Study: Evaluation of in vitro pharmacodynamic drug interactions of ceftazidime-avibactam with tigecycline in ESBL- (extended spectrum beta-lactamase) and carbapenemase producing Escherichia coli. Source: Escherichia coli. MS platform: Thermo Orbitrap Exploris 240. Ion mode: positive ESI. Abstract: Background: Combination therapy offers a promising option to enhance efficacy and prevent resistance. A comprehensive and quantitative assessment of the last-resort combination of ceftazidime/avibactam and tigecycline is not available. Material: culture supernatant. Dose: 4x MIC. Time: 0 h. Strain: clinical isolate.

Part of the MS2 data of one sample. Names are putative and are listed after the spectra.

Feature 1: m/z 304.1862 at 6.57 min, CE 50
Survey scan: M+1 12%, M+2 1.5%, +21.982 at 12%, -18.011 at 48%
Ion at 58.0652, int. 406 (C3H8N+);
Ion at 69.0694, int. 145 (C5H9+);
Ion at 70.0651, int. 145 (C4H8N+);
Ion at 74.0601, int. 412 (C3H8NO+);
Ion at 82.0651, int. 252 (C5H8N+);
Ion at 86.0962, int. 598 (C5H12N+);
Ion at 87.0997, int. 375;
Ion at 91.0543, int. 949 (C7H7+);
Ion at 92.0575, int. 408;
Ion at 100.0754, int. 999 (C5H10NO+);
Ion at 101.0707, int. 140 (C4H9N2O+);
Ion at 104.8844, int. 106;
Ion at 146.0812, int. 289 (C6H12NO3+ loss of C7H14N2O2);
Ion at 187.1445, int. 281 (C9H19N2O2+ loss of C4H7NO3);
Ion at 188.1470, int. 479;
Ion at 213.2409, int. 217;
Ion at 215.1402, int. 165;
Ion at 264.9045, int. 126
Feature 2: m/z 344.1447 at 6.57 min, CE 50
Ion at 65.0849, int. 58;
Ion at 70.0650, int. 999 (C4H8N+);
Ion at 71.0685, int. 158;
Ion at 72.0807, int. 232 (C4H10N+);
Ion at 82.0651, int. 171 (C5H8N+);
Ion at 84.0444, int. 271 (C4H6NO+);
Ion at 85.0398, int. 210 (C3H5N2O+);
Ion at 86.0961, int. 258 (C5H12N+);
Ion at 99.0915, int. 446 (C5H11N2+);
Ion at 102.0551, int. 200 (C4H8NO2+);
Ion at 127.0865, int. 906 (C6H11N2O+);
Ion at 128.0898, int. 78;
Ion at 130.0499, int. 97 (C5H8NO3+);
Ion at 148.0601, int. 117 (C5H10NO4+ loss of C9H12N2O3);
Ion at 155.0816, int. 185 (C7H11N2O2+ loss of C7H11NO5);
Ion at 197.0921, int. 551 (C9H13N2O3+ loss of C5H9NO4);
Ion at 237.0376, int. 57;
Ion at 335.3755, int. 55
Feature 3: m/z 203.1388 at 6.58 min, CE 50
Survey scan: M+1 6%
Ion at 69.0698, int. 154 (C5H9+ loss of C4H10N2O3);
Ion at 86.0963, int. 999 (C5H12N+ loss of C4H7NO3);
Ion at 100.0760, int. 34;
Ion at 132.1017, int. 26
Feature 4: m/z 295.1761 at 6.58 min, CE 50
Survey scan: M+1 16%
Ion at 56.0494, int. 159 (C3H6N+);
Ion at 69.0698, int. 519 (C5H9+);
Ion at 70.0650, int. 88 (C4H8N+);
Ion at 83.0603, int. 89 (C4H7N2+);
Ion at 86.0963, int. 134 (C5H12N+);
Ion at 93.0449, int. 53 (C5H5N2+);
Ion at 95.0602, int. 999 (C5H7N2+);
Ion at 109.0758, int. 50 (C6H9N2+ loss of C8H14N2O3);
Ion at 110.0711, int. 973 (C5H8N3+ loss of C9H15NO3);
Ion at 112.1119, int. 954 (C7H14N+ loss of C7H9N3O3);
Ion at 136.0868, int. 306 (C7H10N3+ loss of C7H13NO3);
Ion at 138.1024, int. 815 (C7H12N3+ loss of C7H11NO3);
Ion at 156.0768, int. 200 (C6H10N3O2+ loss of C8H13NO);
Ion at 178.1346, int. 44;
Ion at 182.0918, int. 164 (C8H12N3O2+ loss of C6H11NO);
Ion at 234.1228, int. 134 (C12H16N3O2+ loss of C2H7NO);
Ion at 249.1710, int. 104 (C13H21N4O+ loss of CH2O2);
Ion at 295.1768, int. 58 (C14H23N4O3+ precursor)
Feature 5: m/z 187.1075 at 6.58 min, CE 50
Ion at 55.0542, int. 57 (C4H7+ loss of C4H8N2O3);
Ion at 56.0494, int. 447 (C3H6N+ loss of C5H9NO3);
Ion at 58.0649, int. 220 (C3H8N+ loss of C5H7NO3);
Ion at 69.0697, int. 319 (C5H9+ loss of C3H6N2O3);
Ion at 70.0650, int. 999 (C4H8N+ loss of C4H7NO3);
Ion at 73.0394, int. 80 (C2H5N2O+ loss of C6H10O2);
Ion at 74.0599, int. 359 (C3H8NO+ loss of C5H7NO2);
Ion at 81.0699, int. 60 (C6H9+ loss of C2H6N2O3);
Ion at 84.0442, int. 247 (C4H6NO+ loss of C4H9NO2);
Ion at 86.0600, int. 67 (C4H8NO+ loss of C4H7NO2);
Ion at 86.0963, int. 307 (C5H12N+ loss of C3H3NO3);
Ion at 98.0965, int. 73 (C6H12N+ loss of C2H3NO3);
Ion at 101.0708, int. 307 (C4H9N2O+ loss of C4H6O2);
Ion at 122.0962, int. 53;
Ion at 124.1118, int. 122;
Ion at 126.0913, int. 65 (C7H12NO+ loss of CH3NO2);
Ion at 142.1224, int. 311;
Ion at 143.1180, int. 50 (C7H15N2O+ loss of CO2)
Feature 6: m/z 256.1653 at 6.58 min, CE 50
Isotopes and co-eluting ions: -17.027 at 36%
Ion at 55.0542, int. 155 (C4H7+);
Ion at 72.0806, int. 999 (C4H10N+ loss of C8H12N2O3);
Ion at 82.0648, int. 90 (C5H8N+ loss of C7H14N2O3);
Ion at 84.0806, int. 163 (C5H10N+ loss of C7H12N2O3);
Ion at 99.0919, int. 73 (C5H11N2+ loss of C7H11NO3);
Ion at 103.9557, int. 57;
Ion at 112.0756, int. 76 (C6H10NO+ loss of C6H12N2O2);
Ion at 127.0867, int. 89 (C6H11N2O+ loss of C6H11NO2);
Ion at 129.1025, int. 210 (C6H13N2O+ loss of C6H9NO2);
Ion at 164.9214, int. 59;
Ion at 193.1361, int. 57;
Ion at 211.1455, int. 114
Feature 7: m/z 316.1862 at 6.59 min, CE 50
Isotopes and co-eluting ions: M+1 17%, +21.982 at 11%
Ion at 56.0495, int. 43 (C3H6N+);
Ion at 60.0443, int. 75 (C2H6NO+);
Ion at 70.0650, int. 999 (C4H8N+);
Ion at 72.0806, int. 363 (C4H10N+);
Ion at 74.0601, int. 165 (C3H8NO+);
Ion at 84.0807, int. 164 (C5H10N+);
Ion at 86.0960, int. 189 (C5H12N+);
Ion at 101.0712, int. 63 (C4H9N2O+);
Ion at 116.0705, int. 531 (C5H10NO2+);
Ion at 121.9201, int. 32;
Ion at 128.1068, int. 73 (C7H14NO+ loss of C7H12N2O4);
Ion at 140.1066, int. 123 (C8H14NO+ loss of C6H12N2O4);
Ion at 173.1285, int. 359 (C8H17N2O2+ loss of C6H9NO3);
Ion at 243.8249, int. 34
Feature 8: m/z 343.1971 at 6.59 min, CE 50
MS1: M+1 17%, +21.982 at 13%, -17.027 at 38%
Ion at 55.0545, int. 28;
Ion at 70.0650, int. 999 (C4H8N+);
Ion at 72.0807, int. 134 (C4H10N+);
Ion at 84.0809, int. 62 (C5H10N+);
Ion at 86.0964, int. 43 (C5H12N+);
Ion at 110.0968, int. 21;
Ion at 127.0864, int. 175 (C6H11N2O+);
Ion at 129.1019, int. 29;
Ion at 155.0815, int. 131 (C7H11N2O2+ loss of C8H16N2O3);
Ion at 187.1073, int. 210 (C8H15N2O3+ loss of C7H12N2O2);
Ion at 244.1296, int. 56 (C10H18N3O4+ loss of C5H9NO)

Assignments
1 (304.1862): Likely formula C13H25N3O5 ([M+H]+, ion C13H26N3O5+). Confidence 0.94.
2 (344.1447): Likely formula C14H21N3O7 ([M+H]+, ion C14H22N3O7+). Likely class: Carboxylic acids and derivatives.
3 (203.1388): Likely formula C9H18N2O3 ([M+H]+, ion C9H19N2O3+). Likely class: Carboxylic acids and derivatives. Confidence 0.99.
Candidates for C9H18N2O3 [M+H]+, with the chance of each: Ala-Ile, CCC(C)C(NC(=O)C(C)N)C(=O)O (0.24); Ala-Leu, CC(C)CC(NC(=O)C(C)N)C(=O)O (0.04); other (0.72)
4 (295.1761): Likely formula C14H22N4O3 ([M+H]+, ion C14H23N4O3+). Likely class: Carboxylic acids and derivatives.
5 (187.1075): Ion formula C8H15N2O3+; adduct and structure open. Possibly formed in the source.
6 (256.1653): Likely formula C12H21N3O3 ([M+H]+, ion C12H22N3O3+).
Candidates, with the chance of each: CC(C)C1NC(=O)CNC(=O)C(C(C)C)NC1=O as [M+H]+ (in silico) (0.15); Val-Gly-Val, CC(C)C(N)C(=O)NCC(=O)NC(C(=O)O)C(C)C as [M+H-H2O]+ (0.03); other (0.82)
7 (316.1862): Likely formula C14H25N3O5 ([M+H]+, ion C14H26N3O5+). Likely class: Carboxylic acids and derivatives.
Candidates for C14H25N3O5 [M+H]+, with the chance of each: Thr-Val-Pro, CC(C)C(NC(=O)C(N)C(C)O)C(=O)N1CCCC1C(=O)O (0.20); other (0.80)
8 (343.1971): Likely formula C15H26N4O5 ([M+H]+, ion C15H27N4O5+). Likely class: Polypeptides. Confidence 1.00.
Candidates for C15H26N4O5 [M+H]+, with the chance of each: CC(NC(=O)C1CCCN1C(=O)CNC(=O)C(N)C(C)C)C(=O)O (in silico) (0.23); other (0.77)
